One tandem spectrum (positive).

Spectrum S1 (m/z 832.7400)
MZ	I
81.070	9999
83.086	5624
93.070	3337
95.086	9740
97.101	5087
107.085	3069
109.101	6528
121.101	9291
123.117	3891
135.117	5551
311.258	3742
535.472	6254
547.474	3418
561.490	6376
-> triacylglycerol; TG 49:3; C52H94O6; [M+NH4]+. Sum composition; the individual chains are not resolved. Retention time: 590 s.
Fragment ions: 81.070 = C6H9+ | 83.086 = C6H11+ | 93.070 = C7H9+ | 95.086 = C7H11+ | 97.101 = C7H13+ | 107.085 = C8H11+ | 109.101 = C8H13+ | 121.101 = C9H13+ | 123.117 = C9H15+ | 135.117 = C10H15+ | 311.258 = C19H35O3+ | 535.472 = C34H63O4+ | 547.474 = C35H63O4+ | 561.490 = C36H65O4+

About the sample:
Acquired on: Q Exactive
Sample metadata: run type: blank
Data set: hair follicles propimycin detection
MassIVE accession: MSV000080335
